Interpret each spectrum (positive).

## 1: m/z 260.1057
56.0499 : 24
70.0654 : 184 = C4H8N+
84.0444 : 234 = C4H6NO+
86.0964 : 265 = C5H12N+
101.0167 : 999 = C3H5N2S+
130.0499 : 26
132.1016 : 131 = C6H14NO2+
150.0579 : 107 = C5H12NO2S+
167.0814 : 139 = C8H11N2O2+ (C2H7NOS lost)
197.1286 : 29
213.0866 : 82
214.1009 : 278 = C9H16N3OS+ (CH2O2 lost)
237.9078 : 24
260.1064 : 389 = C10H18N3O3S+ precursor
Result: Best formula C10H17N3O3S as [M+H]+; not identified further. Retention time: 0.9 min.

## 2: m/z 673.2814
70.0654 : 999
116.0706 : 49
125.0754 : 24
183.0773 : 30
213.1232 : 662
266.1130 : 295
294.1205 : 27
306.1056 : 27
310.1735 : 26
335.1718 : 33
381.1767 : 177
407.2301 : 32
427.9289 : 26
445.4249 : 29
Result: No confident match or formula. Retention time: 1.0 min.

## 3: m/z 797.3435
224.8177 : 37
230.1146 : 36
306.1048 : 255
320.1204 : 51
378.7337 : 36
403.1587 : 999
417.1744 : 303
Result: Not annotated. Retention time: 1.0 min.

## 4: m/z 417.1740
70.0654 : 47 = C4H8N+
84.0810 : 14
104.0113 : 9
116.0708 : 11
138.0524 : 95 = C5H9NNaO2+
148.8991 : 11
205.0565 : 15
223.0690 : 90 = C8H12N2NaO4+
235.1049 : 66 = C10H16N2NaO3+
258.1197 : 14
302.1102 : 85 = C13H17N3NaO4+
314.9624 : 11
320.1215 : 390 = C13H19N3NaO5+ (C5H7NO lost)
417.1741 : 999 = C18H26N4NaO6+ precursor
Result: C18H26N4NaO6+; most likely C18H26N4O6 as [M+Na]+. No structure assigned. Class: Polypeptides. Retention time: 1.1 min.
Structure candidates for C18H26N4O6 [M+Na]+, most likely first: CC(NC(=O)C1CCC(=O)N1)C(=O)N1CCCC1C(=O)N1CCCC1C(=O)O (in silico), p=20% | none of these, p=80%

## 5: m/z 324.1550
70.0654 : 999 = C4H8N+
71.0687 : 24
84.0444 : 229 = C4H6NO+
84.0809 : 26
86.0601 : 48 = C4H8NO+
116.0705 : 857 = C5H10NO2+
120.0811 : 25
132.0653 : 42 = C5H10NO3+
166.0866 : 33
181.0970 : 567 = C9H13N2O2+
194.0424 : 43
209.0918 : 375 = C10H13N2O3+
291.0947 : 176
292.0974 : 99
Result: C15H22N3O5+; most likely C15H21N3O5 as [M+H]+. No structure assigned. Retention time: 1.1 min.
Structure candidates, most likely first: O=C1CCC(C(=O)N2CCCC2C(=O)N2CCCC2C(=O)O)N1 as [M+H]+ (in silico), p=23% | Glu-Pro-Pro, NC(CCC(=O)O)C(=O)N1CCCC1C(=O)N1CCCC1C(=O)O as [M+H-H2O]+, p=5% | none of these, p=72%

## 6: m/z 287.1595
70.0653 : 310 = C4H8N+
71.0493 : 79 = C4H7O+
95.0490 : 98 = C6H7O+
113.0596 : 377 = C6H9O2+
115.0865 : 999 = C5H11N2O+
116.0704 : 183 = C5H10NO2+
139.0866 : 96 = C7H11N2O+
157.0971 : 351 = C7H13N2O2+
158.0811 : 260 = C7H12NO3+
175.1075 : 471 = C7H15N2O3+
194.0635 : 76
212.0734 : 95
269.1481 : 80 = C13H21N2O4+ (H2O lost)
287.1612 : 96 = C13H23N2O5+ precursor
Result: C13H23N2O5+; most likely C13H22N2O5 as [M+H]+. No structure assigned. Class: Carboxylic acids and derivatives. Retention time: 1.1 min.
Structure candidates for C13H22N2O5 [M+H]+, most likely first: CC(=O)NC(CCCNC(=O)C=C(C)CCO)C(=O)O (in silico), p=16% | CC(=O)CCCC(=O)NCCCC(NC(C)=O)C(=O)O (in silico), p=3% | none of these, p=81%

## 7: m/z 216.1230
67.0546 : 108 = C5H7+
70.0653 : 51
71.0494 : 69
85.0649 : 55 = C5H9O+
86.0600 : 481 = C4H8NO+
87.0441 : 419 = C4H7O2+
95.0491 : 305 = C6H7O+
104.0705 : 829 = C4H10NO2+
112.0756 : 115 = C6H10NO+
113.0596 : 999 = C6H9O2+
157.0255 : 62
180.1019 : 88 = C10H14NO2+ (2 H2O lost)
198.1120 : 155 = C10H16NO3+ (H2O lost)
216.1236 : 152 = C10H18NO4+ precursor
Result: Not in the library, but it fragments like Hopantenic acid (CC(C)(CO)C(O)C(=O)NCCCC(=O)O) offset by -18.0106 = -H2O. Ion formula C10H18NO4+. The formula is firmer than the structure. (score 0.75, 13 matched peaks). Retention time: 1.2 min.

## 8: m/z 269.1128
70.0654 : 494 = C4H8N+
84.0445 : 52 = C4H6NO+
98.0600 : 83 = C5H8NO+
101.0597 : 88 = C5H9O2+
107.0489 : 46 = C7H7O+
116.0705 : 301 = C5H10NO2+
121.0285 : 29
126.0549 : 999 = C6H8NO2+
154.0498 : 67 = C7H8NO3+
182.0565 : 59
210.0520 : 56
Result: C12H17N2O5+; most likely C12H16N2O5 as [M+H]+. No structure assigned. Retention time: 1.2 min.

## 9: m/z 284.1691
55.0184 : 28
70.0655 : 33
73.0285 : 125 = C3H5O2+
89.0597 : 257 = C4H9O2+
99.0440 : 999 = C5H7O2+
100.0475 : 29
117.0542 : 158 = C5H9O3+
133.0857 : 98 = C6H13O3+
158.0812 : 83
161.0802 : 145
177.1119 : 22
249.1328 : 90 = C11H21O6+ (H2O + NH3 lost)
267.1425 : 59 = C11H23O7+ (NH3 lost)
Result: C11H26NO7+; most likely C11H22O7 as [M+NH4]+. No structure assigned. Retention time: 1.3 min.
Structure candidates for C11H22O7 [M+NH4]+, most likely first: O=C(O)CCOCCOCCOCCOCCO (in silico), p=10% | O=C(CCOCCOCCOCCO)OCCO (in silico), p=5% | none of these, p=85%

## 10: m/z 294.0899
70.0655 : 81 = C4H8N+
72.0810 : 23
84.0447 : 48 = C4H6NO+
86.0966 : 62 = C5H12N+
101.0168 : 999 = C3H5N2S+
120.0806 : 227 = C8H10N+
136.0756 : 152 = C8H10NO+
166.0856 : 91 = C9H12NO2+
248.0848 : 167 = C12H14N3OS+ (CH2O2 lost)
294.0901 : 255 = C13H16N3O3S+ precursor
Result: C13H16N3O3S+; most likely C13H15N3O3S as [M+H]+. No structure assigned. Retention time: 1.3 min.
Structure candidates for C13H15N3O3S [M+H]+, most likely first: NC1=NC(C(=O)NC(Cc2ccccc2)C(=O)O)CS1 (in silico), p=21% | none of these, p=79%

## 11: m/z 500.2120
56.9680 : 36
73.0002 : 40
79.9981 : 42
126.0550 : 74 = C6H8NO2+
138.0543 : 107 = C7H8NO2+
306.1064 : 204 = C12H17N3NaO5+
332.1591 : 58
403.1578 : 459 = C17H24N4NaO6+ (C5H7NO lost)
500.2104 : 999 = C22H31N5NaO7+ precursor
Result: C22H31N5NaO7+; most likely C22H31N5O7 as [M+Na]+. No structure assigned. Retention time: 1.4 min.

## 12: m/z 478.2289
70.0654 : 999 = C4H8N+
71.0687 : 21
116.0705 : 64 = C5H10NO2+
126.0549 : 21
183.0765 : 48 = C8H11N2O3+
195.1129 : 26
213.1233 : 550 = C10H17N2O3+
214.1268 : 30
238.1184 : 21
266.1130 : 290 = C12H16N3O4+
267.1157 : 21
310.1750 : 157 = C15H24N3O4+
335.1706 : 95 = C16H23N4O4+
363.1653 : 46 = C17H23N4O5+
Result: C22H32N5O7+; most likely C22H31N5O7 as [M+H]+. No structure assigned. Retention time: 1.4 min.
Structure candidates for C22H31N5O7 [M+H]+, most likely first: O=C1CCC(C(=O)NCC(=O)N2CCCC2C(=O)N2CCCC2C(=O)N2CCCC2C(=O)O)N1 (in silico), p=20% | none of these, p=80%

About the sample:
Species: Homo sapiens
MS platform: Q Exactive
Preparation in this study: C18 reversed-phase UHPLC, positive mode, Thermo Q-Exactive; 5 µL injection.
Time: 19:00
Method: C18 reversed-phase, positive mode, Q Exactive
Data set: SEED - - part 1 Jan 2018
